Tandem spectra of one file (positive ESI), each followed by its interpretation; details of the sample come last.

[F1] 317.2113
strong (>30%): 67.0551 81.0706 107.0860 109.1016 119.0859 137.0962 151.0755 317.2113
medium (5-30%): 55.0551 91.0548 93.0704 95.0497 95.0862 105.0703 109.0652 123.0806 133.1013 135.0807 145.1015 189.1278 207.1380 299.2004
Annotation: Ion C20H29O3+, likely [M+H]+ of C20H28O3; structure open. CE 27.5.
Ranked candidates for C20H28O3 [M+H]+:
- hydroxyretinoate, CC(C=CC1=C(C)C(O)CCC1(C)C)=CC=CC(C)=CC(=O)O: 0.18
- CC(C=CC1=C(C)C(=O)C(O)CC1(C)C)=CC=CC(C)=CCO: 0.07
- CC(C=CC=C(C)C=CC(=O)C1(C)CC(O)CC1(C)C)=CC=O: 0.05
- CC(C=CC=C(C)C=CC12OC1(C)CC(O)CC2(C)C)=CC=O (in silico): 0.03
- none of these: 0.67
Peak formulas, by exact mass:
- 317.2113: C20H29O3+ (precursor)
- 299.2004: C20H27O2+ loss of H2O
- 207.1380: C13H19O2+ loss of C7H10O
- 189.1278: C13H17O+ loss of C7H12O2
- 151.0755: C9H11O2+ loss of C11H18O
- 145.1015: C11H13+ loss of C9H16O3
- 137.0962: C9H13O+ loss of C11H16O2
- 135.0807: C9H11O+ loss of C11H18O2
- 133.1013: C10H13+ loss of C10H16O3
- 123.0806: C8H11O+ loss of C12H18O2
- 119.0859: C9H11+ loss of C11H18O3
- 109.1016: C8H13+
- 109.0652: C7H9O+
- 107.0860: C8H11+
- 105.0703: C8H9+
- 95.0862: C7H11+
- 95.0497: C6H7O+
- 93.0704: C7H9+
- 91.0548: C7H7+
- 81.0706: C6H9+
- 67.0551: C5H7+
- 55.0551: C4H7+

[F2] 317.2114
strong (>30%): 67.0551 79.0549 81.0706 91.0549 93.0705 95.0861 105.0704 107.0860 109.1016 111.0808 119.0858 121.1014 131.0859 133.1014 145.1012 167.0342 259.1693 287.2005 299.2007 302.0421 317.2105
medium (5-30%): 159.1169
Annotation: Composition C20H29O3+; not identified further. CE 27.5.
Peak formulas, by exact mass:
- 317.2105: C20H29O3+ (precursor)
- 299.2007: C20H27O2+ loss of H2O
- 287.2005: C19H27O2+ loss of CH2O
- 259.1693: C17H23O2+ loss of C3H6O
- 159.1169: C12H15+ loss of C8H14O3
- 145.1012: C11H13+ loss of C9H16O3
- 133.1014: C10H13+ loss of C10H16O3
- 131.0859: C10H11+ loss of C10H18O3
- 121.1014: C9H13+ loss of C11H16O3
- 119.0858: C9H11+ loss of C11H18O3
- 111.0808: C7H11O+
- 109.1016: C8H13+
- 107.0860: C8H11+
- 105.0704: C8H9+
- 95.0861: C7H11+
- 93.0705: C7H9+
- 91.0549: C7H7+
- 81.0706: C6H9+
- 79.0549: C6H7+
- 67.0551: C5H7+

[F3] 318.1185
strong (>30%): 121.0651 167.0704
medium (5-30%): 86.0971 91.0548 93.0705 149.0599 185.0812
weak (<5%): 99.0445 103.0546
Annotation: Ion formula probably C13H20NO8+. CE 27.5.
Peak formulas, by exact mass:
- 185.0812: C9H13O4+ loss of C4H7NO4
- 167.0704: C9H11O3+ loss of C4H9NO5
- 149.0599: C9H9O2+ loss of C4H11NO6
- 121.0651: C8H9O+ loss of C5H11NO7
- 99.0445: C5H7O2+
- 93.0705: C7H9+
- 91.0548: C7H7+
- 86.0971: C5H12N+

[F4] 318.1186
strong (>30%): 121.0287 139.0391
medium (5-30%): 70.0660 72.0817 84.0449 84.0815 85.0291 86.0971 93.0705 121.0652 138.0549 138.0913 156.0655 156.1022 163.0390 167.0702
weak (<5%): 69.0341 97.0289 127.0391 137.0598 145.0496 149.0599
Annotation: Composition C13H20NO8+; not identified further. CE 27.5.
Peak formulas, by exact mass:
- 167.0702: C9H11O3+ loss of C4H9NO5
- 163.0390: C9H7O3+ loss of C4H13NO5
- 156.1022: C8H14NO2+ loss of C5H6O6
- 156.0655: C7H10NO3+ loss of C6H10O5
- 149.0599: C9H9O2+ loss of C4H11NO6
- 145.0496: C6H9O4+ loss of C7H11NO4
- 139.0391: C7H7O3+ loss of C6H13NO5
- 137.0598: C8H9O2+ loss of C5H11NO6
- 121.0652: C8H9O+ loss of C5H11NO7
- 121.0287: C7H5O2+ loss of C6H15NO6
- 97.0289: C5H5O2+
- 93.0705: C7H9+
- 85.0291: C4H5O2+
- 69.0341: C4H5O+

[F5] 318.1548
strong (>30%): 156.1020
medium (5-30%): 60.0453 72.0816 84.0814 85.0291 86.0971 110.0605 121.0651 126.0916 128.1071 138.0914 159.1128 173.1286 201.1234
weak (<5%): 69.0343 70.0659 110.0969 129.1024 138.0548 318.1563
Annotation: Ion C14H24NO7+, likely [M+H]+ of C14H23NO7; structure open. CE 27.5.
Peak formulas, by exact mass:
- 318.1563: C14H24NO7+ (precursor)
- 156.1020: C8H14NO2+ loss of C6H10O5
- 138.0914: C8H12NO+ loss of C6H12O6
- 128.1071: C7H14NO+ loss of C7H10O6
- 126.0916: C7H12NO+ loss of C7H12O6
- 121.0651: C8H9O+ loss of C6H15NO6
- 110.0605: C6H8NO+
- 86.0971: C5H12N+
- 85.0291: C4H5O2+
- 84.0814: C5H10N+
- 72.0816: C4H10N+
- 70.0659: C4H8N+
- 60.0453: C2H6NO+

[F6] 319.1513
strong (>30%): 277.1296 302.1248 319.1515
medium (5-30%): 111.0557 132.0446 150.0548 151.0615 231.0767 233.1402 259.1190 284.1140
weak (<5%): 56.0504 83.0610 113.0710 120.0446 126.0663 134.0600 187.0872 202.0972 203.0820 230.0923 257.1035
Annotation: Ion C14H19N6O3+; neutral C14H18N6O3, RDBE 9; structure open. CE 27.5.
Peak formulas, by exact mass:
- 319.1515: C14H19N6O3+ (precursor)
- 302.1248: C14H16N5O3+ loss of NH3
- 277.1296: C13H17N4O3+ loss of CH2N2
- 259.1190: C13H15N4O2+ loss of CH4N2O
- 257.1035: C13H13N4O2+ loss of CH6N2O
- 233.1402: C12H17N4O+ loss of C2H2N2O2
- 231.0767: C12H11N2O3+ loss of C2H8N4
- 202.0972: C11H12N3O+ loss of C3H7N3O2
- 187.0872: C11H11N2O+ loss of C3H8N4O2
- 151.0615: C6H7N4O+ loss of C8H12N2O2
- 150.0548: C8H8NO2+ loss of C6H11N5O
- 134.0600: C8H8NO+ loss of C6H11N5O2
- 132.0446: C8H6NO+ loss of C6H13N5O2
- 126.0663: C5H8N3O+ loss of C9H11N3O2
- 120.0446: C7H6NO+ loss of C7H13N5O2
- 113.0710: C5H9N2O+
- 111.0557: C5H7N2O+
- 56.0504: C3H6N+

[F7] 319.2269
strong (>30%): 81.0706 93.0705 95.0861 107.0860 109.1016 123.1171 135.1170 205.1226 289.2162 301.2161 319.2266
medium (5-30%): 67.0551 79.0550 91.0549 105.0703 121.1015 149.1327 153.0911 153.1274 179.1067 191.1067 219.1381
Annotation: Ion C20H31O3+, likely [M+H]+ of C20H30O3; structure open. Likely class: Prenol lipids. CE 27.5.
Ranked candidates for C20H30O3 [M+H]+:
- C=C1CCC2C(C)(CO)CCCC2(C)C1CCC1=CCOC1=O: 0.38
- none of these: 0.62
Peak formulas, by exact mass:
- 319.2266: C20H31O3+ (precursor)
- 301.2161: C20H29O2+ loss of H2O
- 289.2162: C19H29O2+ loss of CH2O
- 219.1381: C14H19O2+ loss of C6H12O
- 205.1226: C13H17O2+ loss of C7H14O
- 191.1067: C12H15O2+ loss of C8H16O
- 179.1067: C11H15O2+ loss of C9H16O
- 153.1274: C10H17O+ loss of C10H14O2
- 153.0911: C9H13O2+ loss of C11H18O
- 149.1327: C11H17+ loss of C9H14O3
- 135.1170: C10H15+ loss of C10H16O3
- 123.1171: C9H15+ loss of C11H16O3
- 121.1015: C9H13+ loss of C11H18O3
- 109.1016: C8H13+
- 107.0860: C8H11+
- 105.0703: C8H9+
- 95.0861: C7H11+
- 93.0705: C7H9+
- 91.0549: C7H7+
- 81.0706: C6H9+
- 79.0550: C6H7+
- 67.0551: C5H7+

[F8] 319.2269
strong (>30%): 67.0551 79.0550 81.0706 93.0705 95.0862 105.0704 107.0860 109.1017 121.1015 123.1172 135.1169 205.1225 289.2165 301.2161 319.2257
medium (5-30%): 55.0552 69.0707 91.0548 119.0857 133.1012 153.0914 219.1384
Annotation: Level 2: 2(5H)-Furanone, 3-[2-[(1R,5R,8aS)-decahydro-5-(hydroxymethyl)-5,8a-dimethyl-2-methylene-1-naphthalenyl]ethyl]- | C20H30O3 | [M+H]+ | C=C1CCC2C(C)(CO)CCCC2(C)C1CCC1=CCOC1=O. CE 27.5.
Peak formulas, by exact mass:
- 319.2257: C20H31O3+ (precursor)
- 301.2161: C20H29O2+ loss of H2O
- 289.2165: C19H29O2+ loss of CH2O
- 219.1384: C14H19O2+ loss of C6H12O
- 205.1225: C13H17O2+ loss of C7H14O
- 153.0914: C9H13O2+ loss of C11H18O
- 135.1169: C10H15+ loss of C10H16O3
- 133.1012: C10H13+ loss of C10H18O3
- 123.1172: C9H15+ loss of C11H16O3
- 121.1015: C9H13+ loss of C11H18O3
- 119.0857: C9H11+
- 109.1017: C8H13+
- 107.0860: C8H11+
- 105.0704: C8H9+
- 95.0862: C7H11+
- 93.0705: C7H9+
- 91.0548: C7H7+
- 81.0706: C6H9+
- 79.0550: C6H7+

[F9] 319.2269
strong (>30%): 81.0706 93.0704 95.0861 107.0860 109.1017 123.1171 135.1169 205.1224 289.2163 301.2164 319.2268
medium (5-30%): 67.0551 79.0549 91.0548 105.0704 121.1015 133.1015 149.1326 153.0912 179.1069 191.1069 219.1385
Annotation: Composition C20H31O3+; not identified further. CE 27.5.
Peak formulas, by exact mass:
- 319.2268: C20H31O3+ (precursor)
- 301.2164: C20H29O2+ loss of H2O
- 289.2163: C19H29O2+ loss of CH2O
- 219.1385: C14H19O2+ loss of C6H12O
- 205.1224: C13H17O2+ loss of C7H14O
- 191.1069: C12H15O2+ loss of C8H16O
- 179.1069: C11H15O2+ loss of C9H16O
- 153.0912: C9H13O2+ loss of C11H18O
- 149.1326: C11H17+ loss of C9H14O3
- 135.1169: C10H15+ loss of C10H16O3
- 133.1015: C10H13+ loss of C10H18O3
- 123.1171: C9H15+ loss of C11H16O3
- 121.1015: C9H13+ loss of C11H18O3
- 109.1017: C8H13+
- 107.0860: C8H11+
- 105.0704: C8H9+
- 95.0861: C7H11+
- 93.0704: C7H9+
- 91.0548: C7H7+
- 81.0706: C6H9+
- 79.0549: C6H7+
- 67.0551: C5H7+

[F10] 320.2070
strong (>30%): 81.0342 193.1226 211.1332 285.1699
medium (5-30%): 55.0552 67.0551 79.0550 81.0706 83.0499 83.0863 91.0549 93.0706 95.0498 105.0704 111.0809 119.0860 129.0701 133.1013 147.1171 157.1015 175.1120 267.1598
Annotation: Ion C15H30NO6+, likely [M+NH4]+ of C15H26O6; structure open. CE 27.5.
Peak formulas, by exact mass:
- 285.1699: C15H25O5+ loss of H2O + NH3
- 267.1598: C15H23O4+ loss of 2 H2O + NH3
- 211.1332: C12H19O3+ loss of C3H11NO3
- 193.1226: C12H17O2+ loss of C3H13NO4
- 175.1120: C12H15O+ loss of C3H15NO5
- 157.1015: C12H13+ loss of C3H17NO6
- 147.1171: C11H15+ loss of C4H15NO6
- 133.1013: C10H13+ loss of C5H17NO6
- 129.0701: C10H9+ loss of C5H21NO6
- 119.0860: C9H11+
- 111.0809: C7H11O+
- 105.0704: C8H9+
- 95.0498: C6H7O+
- 93.0706: C7H9+
- 91.0549: C7H7+
- 83.0863: C6H11+
- 83.0499: C5H7O+
- 81.0706: C6H9+
- 81.0342: C5H5O+
- 79.0550: C6H7+
- 67.0551: C5H7+
- 55.0552: C4H7+

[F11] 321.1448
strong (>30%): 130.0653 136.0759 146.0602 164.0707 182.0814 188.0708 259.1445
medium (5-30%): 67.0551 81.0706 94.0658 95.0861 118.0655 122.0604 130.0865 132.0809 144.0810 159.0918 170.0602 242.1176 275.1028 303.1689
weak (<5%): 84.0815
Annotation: Ion formula probably C16H21N2O5+. CE 27.5.
Peak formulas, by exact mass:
- 275.1028: C14H15N2O4+ loss of C2H6O
- 259.1445: C15H19N2O2+ loss of CH2O3
- 242.1176: C15H16NO2+ loss of CH5NO3
- 188.0708: C11H10NO2+ loss of C5H11NO3
- 182.0814: C9H12NO3+ loss of C7H9NO2
- 170.0602: C11H8NO+ loss of C5H13NO4
- 164.0707: C9H10NO2+ loss of C7H11NO3
- 159.0918: C10H11N2+ loss of C6H10O5
- 146.0602: C9H8NO+ loss of C7H13NO4
- 144.0810: C10H10N+ loss of C6H11NO5
- 136.0759: C8H10NO+ loss of C8H11NO4
- 132.0809: C9H10N+ loss of C7H11NO5
- 130.0865: C6H12NO2+ loss of C10H9NO3
- 130.0653: C9H8N+ loss of C7H13NO5
- 122.0604: C7H8NO+ loss of C9H13NO4
- 118.0655: C8H8N+
- 95.0861: C7H11+
- 94.0658: C6H8N+
- 84.0815: C5H10N+
- 81.0706: C6H9+
- 67.0551: C5H7+

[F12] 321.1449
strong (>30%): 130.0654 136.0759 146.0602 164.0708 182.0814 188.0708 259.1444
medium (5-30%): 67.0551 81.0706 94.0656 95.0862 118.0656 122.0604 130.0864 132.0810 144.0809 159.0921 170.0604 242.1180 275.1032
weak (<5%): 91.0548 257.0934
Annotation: Ion formula probably C16H21N2O5+. CE 27.5.
Peak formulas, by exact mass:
- 275.1032: C14H15N2O4+ loss of C2H6O
- 259.1444: C15H19N2O2+ loss of CH2O3
- 257.0934: C14H13N2O3+ loss of C2H8O2
- 242.1180: C15H16NO2+ loss of CH5NO3
- 188.0708: C11H10NO2+ loss of C5H11NO3
- 182.0814: C9H12NO3+ loss of C7H9NO2
- 170.0604: C11H8NO+ loss of C5H13NO4
- 164.0708: C9H10NO2+ loss of C7H11NO3
- 159.0921: C10H11N2+ loss of C6H10O5
- 146.0602: C9H8NO+ loss of C7H13NO4
- 144.0809: C10H10N+ loss of C6H11NO5
- 136.0759: C8H10NO+ loss of C8H11NO4
- 132.0810: C9H10N+ loss of C7H11NO5
- 130.0864: C6H12NO2+ loss of C10H9NO3
- 130.0654: C9H8N+ loss of C7H13NO5
- 122.0604: C7H8NO+ loss of C9H13NO4
- 118.0656: C8H8N+
- 95.0862: C7H11+
- 94.0656: C6H8N+
- 91.0548: C7H7+
- 81.0706: C6H9+
- 67.0551: C5H7+

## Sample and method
Species named by the depositors: Solanum nigrum
MS platform: Q Exactive
Dataset: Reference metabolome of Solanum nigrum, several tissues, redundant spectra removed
